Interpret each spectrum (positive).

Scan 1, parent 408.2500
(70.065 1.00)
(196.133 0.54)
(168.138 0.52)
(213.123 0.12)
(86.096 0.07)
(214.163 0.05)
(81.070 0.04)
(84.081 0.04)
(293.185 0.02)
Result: Likely formula C21H33N3O5 ([M+H]+, ion C21H34N3O5+). Confidence 0.98. Observed at 3.5 min.
Peaks:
70.065 = C4H8N+
81.070 = C6H9+
86.096 = C5H12N+
168.138 = C10H18NO+
196.133 = C11H18NO2+
213.123 = C10H17N2O3+ loss of C11H17NO2
Ranked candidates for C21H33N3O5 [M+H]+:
CC(C)CCC(=O)N1CCCC1C(=O)N1CCCC1C(=O)N1CCCC1C(=O)O (in silico), p=0.20
none of these, p=0.80

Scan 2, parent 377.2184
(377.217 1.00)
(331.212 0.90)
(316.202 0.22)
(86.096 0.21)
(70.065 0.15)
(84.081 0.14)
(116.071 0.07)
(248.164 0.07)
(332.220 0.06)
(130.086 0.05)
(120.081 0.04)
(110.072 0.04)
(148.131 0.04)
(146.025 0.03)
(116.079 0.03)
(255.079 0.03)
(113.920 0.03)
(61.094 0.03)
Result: Tentative composition C19H29N4O4+. This ion alone may not settle the call. Confidence 0.61. Observed at 2.8 min.
Peaks:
70.065 = C4H8N+
84.081 = C5H10N+
86.096 = C5H12N+
110.072 = C5H8N3+
116.071 = C5H10NO2+
120.081 = C8H10N+
130.086 = C6H12NO2+
248.164 = C15H22NO2+ loss of C4H7N3O2
316.202 = C18H26N3O2+ loss of CH3NO2
331.212 = C18H27N4O2+ loss of CH2O2
377.217 = precursor

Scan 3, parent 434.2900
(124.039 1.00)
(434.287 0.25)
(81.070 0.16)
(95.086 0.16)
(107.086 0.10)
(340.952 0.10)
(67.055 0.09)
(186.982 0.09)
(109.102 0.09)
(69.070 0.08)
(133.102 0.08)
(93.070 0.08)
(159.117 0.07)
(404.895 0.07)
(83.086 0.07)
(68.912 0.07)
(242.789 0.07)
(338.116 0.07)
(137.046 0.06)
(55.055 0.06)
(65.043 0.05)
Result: The ion is C25H40NO5+. Confidence 0.92. Observed at 5.1 min.
Peaks:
55.055 = C4H7+
67.055 = C5H7+
69.070 = C5H9+
81.070 = C6H9+
83.086 = C6H11+
93.070 = C7H9+
95.086 = C7H11+
107.086 = C8H11+
109.102 = C8H13+
124.039 = C6H6NO2+
133.102 = C10H13+
159.117 = C12H15+
434.287 = precursor
Ranked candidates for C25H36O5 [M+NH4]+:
manoalide, CC(=CCCC1=CCC(C2=CC(=O)OC2O)OC1O)CCC1=C(C)CCCC1(C)C, p=0.11
none of these, p=0.89

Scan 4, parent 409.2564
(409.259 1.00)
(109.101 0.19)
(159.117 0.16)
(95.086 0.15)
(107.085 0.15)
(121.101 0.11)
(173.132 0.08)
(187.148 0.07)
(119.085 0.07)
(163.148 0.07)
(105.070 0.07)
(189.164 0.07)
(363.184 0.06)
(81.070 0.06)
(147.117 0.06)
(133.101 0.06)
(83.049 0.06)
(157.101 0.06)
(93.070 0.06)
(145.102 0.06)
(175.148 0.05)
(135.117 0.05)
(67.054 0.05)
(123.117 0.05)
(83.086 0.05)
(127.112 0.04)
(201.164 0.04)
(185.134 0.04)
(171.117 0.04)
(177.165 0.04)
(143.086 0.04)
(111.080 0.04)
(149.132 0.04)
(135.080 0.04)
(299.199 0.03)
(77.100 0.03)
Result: Formula only (level 4): C23H36O6, [M+H]+. Observed at 5.3 min.
Peaks:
67.054 = C5H7+
81.070 = C6H9+
83.049 = C5H7O+
83.086 = C6H11+
93.070 = C7H9+
95.086 = C7H11+
105.070 = C8H9+
107.085 = C8H11+
109.101 = C8H13+
111.080 = C7H11O+
119.085 = C9H11+
121.101 = C9H13+
123.117 = C9H15+
127.112 = C8H15O+
133.101 = C10H13+
135.080 = C9H11O+
135.117 = C10H15+
143.086 = C11H11+
145.102 = C11H13+
147.117 = C11H15+
149.132 = C11H17+
157.101 = C12H13+
159.117 = C12H15+
163.148 = C12H19+
171.117 = C13H15+
173.132 = C13H17+
175.148 = C13H19+
177.165 = C13H21+
187.148 = C14H19+
189.164 = C14H21+
201.164 = C15H21+
409.259 = precursor

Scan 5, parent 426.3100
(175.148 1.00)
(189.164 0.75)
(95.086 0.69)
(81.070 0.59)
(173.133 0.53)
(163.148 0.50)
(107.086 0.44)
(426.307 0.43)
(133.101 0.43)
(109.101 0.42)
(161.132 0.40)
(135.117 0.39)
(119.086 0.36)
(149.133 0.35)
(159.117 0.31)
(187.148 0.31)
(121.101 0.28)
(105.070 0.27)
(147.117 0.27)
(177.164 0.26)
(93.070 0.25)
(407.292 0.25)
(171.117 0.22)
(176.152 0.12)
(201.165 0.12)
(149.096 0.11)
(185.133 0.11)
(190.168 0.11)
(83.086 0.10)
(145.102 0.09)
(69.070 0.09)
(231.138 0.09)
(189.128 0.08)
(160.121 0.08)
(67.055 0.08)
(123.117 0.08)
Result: Level 4: C26H39N3O2 | [M+H]+. Observed at 5.4 min.
Peaks:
67.055 = C5H7+
69.070 = C5H9+
81.070 = C6H9+
83.086 = C6H11+
93.070 = C7H9+
95.086 = C7H11+
105.070 = C8H9+
107.086 = C8H11+
109.101 = C8H13+
119.086 = C9H11+
121.101 = C9H13+
123.117 = C9H15+
133.101 = C10H13+
135.117 = C10H15+
145.102 = C11H13+
147.117 = C11H15+
149.096 = C10H13O+
149.133 = C11H17+
159.117 = C12H15+
161.132 = C12H17+
163.148 = C12H19+
171.117 = C13H15+
173.133 = C13H17+
175.148 = C13H19+
177.164 = C13H21+
185.133 = C14H17+
187.148 = C14H19+
189.128 = C13H17O+
189.164 = C14H21+
201.165 = C15H21+
231.138 = C15H19O2+ loss of C11H21N3
407.292 = C26H37N3O+•
426.307 = precursor

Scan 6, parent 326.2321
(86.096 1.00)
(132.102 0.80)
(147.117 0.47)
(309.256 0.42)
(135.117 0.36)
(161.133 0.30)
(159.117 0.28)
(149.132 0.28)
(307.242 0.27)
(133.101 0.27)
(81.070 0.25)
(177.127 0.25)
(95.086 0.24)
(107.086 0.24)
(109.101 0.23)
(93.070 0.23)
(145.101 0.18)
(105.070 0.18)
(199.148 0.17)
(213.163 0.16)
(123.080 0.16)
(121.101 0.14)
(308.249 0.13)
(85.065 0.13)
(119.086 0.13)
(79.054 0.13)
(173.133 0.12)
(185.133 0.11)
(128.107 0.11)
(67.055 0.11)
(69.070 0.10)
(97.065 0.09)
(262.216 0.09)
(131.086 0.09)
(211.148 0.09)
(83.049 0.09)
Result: Tentative composition C18H32NO4+. Confidence 0.87. Observed at 4.5 min.
Peaks:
67.055 = C5H7+
69.070 = C5H9+
79.054 = C6H7+
81.070 = C6H9+
83.049 = C5H7O+
85.065 = C5H9O+
86.096 = C5H12N+
93.070 = C7H9+
95.086 = C7H11+
97.065 = C6H9O+
105.070 = C8H9+
107.086 = C8H11+
109.101 = C8H13+
119.086 = C9H11+
121.101 = C9H13+
123.080 = C8H11O+
128.107 = C7H14NO+ loss of C11H18O3
131.086 = C10H11+ loss of C8H21NO4
132.102 = C6H14NO2+ loss of C12H18O2
133.101 = C10H13+ loss of C8H19NO4
135.117 = C10H15+ loss of C8H17NO4
145.101 = C11H13+ loss of C7H19NO4
147.117 = C11H15+ loss of C7H17NO4
149.132 = C11H17+ loss of C7H15NO4
159.117 = C12H15+ loss of C6H17NO4
161.133 = C12H17+ loss of C6H15NO4
173.133 = C13H17+ loss of C5H15NO4
177.127 = C12H17O+ loss of C6H15NO3
199.148 = C15H19+ loss of C3H13NO4
211.148 = C16H19+ loss of C2H13NO4
213.163 = C16H21+ loss of C2H11NO4
262.216 = C17H28NO+ loss of CH2O2 + H2O

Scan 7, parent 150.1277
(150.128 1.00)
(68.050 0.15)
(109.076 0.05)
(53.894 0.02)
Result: The ion is C10H16N+. Confidence 0.98. Observed at 9.5 min.
Peaks:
68.050 = C4H6N+ loss of C6H10
150.128 = precursor

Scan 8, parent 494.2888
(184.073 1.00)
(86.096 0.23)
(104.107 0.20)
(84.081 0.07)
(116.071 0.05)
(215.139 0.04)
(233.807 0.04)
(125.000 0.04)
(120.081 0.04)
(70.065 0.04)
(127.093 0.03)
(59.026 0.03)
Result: The ion is C23H45NO8P+. Confidence 0.99. Observed at 3.6 min.
Peaks:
84.081 = C5H10N+
86.096 = C5H12N+
104.107 = C5H14NO+
116.071 = C5H10NO2+
184.073 = C5H15NO4P+

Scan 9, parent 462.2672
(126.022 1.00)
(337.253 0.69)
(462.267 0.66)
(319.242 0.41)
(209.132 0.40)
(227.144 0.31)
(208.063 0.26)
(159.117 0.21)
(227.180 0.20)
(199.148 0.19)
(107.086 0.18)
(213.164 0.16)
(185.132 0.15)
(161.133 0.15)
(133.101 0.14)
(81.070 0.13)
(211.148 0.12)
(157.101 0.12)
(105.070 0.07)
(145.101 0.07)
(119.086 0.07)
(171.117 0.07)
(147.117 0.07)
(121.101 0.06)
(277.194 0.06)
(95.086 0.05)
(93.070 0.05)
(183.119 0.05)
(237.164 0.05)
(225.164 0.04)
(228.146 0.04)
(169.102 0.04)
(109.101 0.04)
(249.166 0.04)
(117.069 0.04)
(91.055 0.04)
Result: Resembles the [M+H-2H2O]+ spectrum of Taurocholic acid (CC(CCC(=O)NCCS(=O)(=O)O)C1CCC2C3C(O)CC4CC(O)CCC4(C)C3CC(O)C12C, m/z 480.2778); the precursor differs by -H2O. Ion formula C26H40NO4S+. The scaffold is a hypothesis. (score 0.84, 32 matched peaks). Observed at 6.6 min.
Peaks:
81.070 = C6H9+
95.086 = C7H11+
105.070 = C8H9+
107.086 = C8H11+
109.101 = C8H13+
119.086 = C9H11+
126.022 = C2H8NO3S+
133.101 = C10H13+
145.101 = C11H13+
147.117 = C11H15+
157.101 = C12H13+
159.117 = C12H15+
161.133 = C12H17+
169.102 = C13H13+
171.117 = C13H15+
185.132 = C14H17+
199.148 = C15H19+
208.063 = C7H14NO4S+
209.132 = C16H17+
211.148 = C16H19+
213.164 = C16H21+
225.164 = C17H21+
227.144 = C16H19O+
227.180 = C17H23+
237.164 = C18H21+
277.194 = C21H25+ loss of C5H15NO4S
319.242 = C24H31+ loss of C2H9NO4S
337.253 = C24H33O+ loss of C2H7NO3S
462.267 = precursor

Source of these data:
Organism: Mus musculus
MS platform: Q Exactive
Time: pre sleep deprivation
Method: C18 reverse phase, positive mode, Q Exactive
Material: stool
Strain: C57BL/6N
Extract: methanol-water (1:1)
Sleep: sleep deprivation
Treatment: BBS (control)
Latitude and longitude as deposited: 42.06 N, 87.67 W
Study: ONR Primary - Stool
Keywords: sleep, GNPS, ONR, Stool, Metabolomics
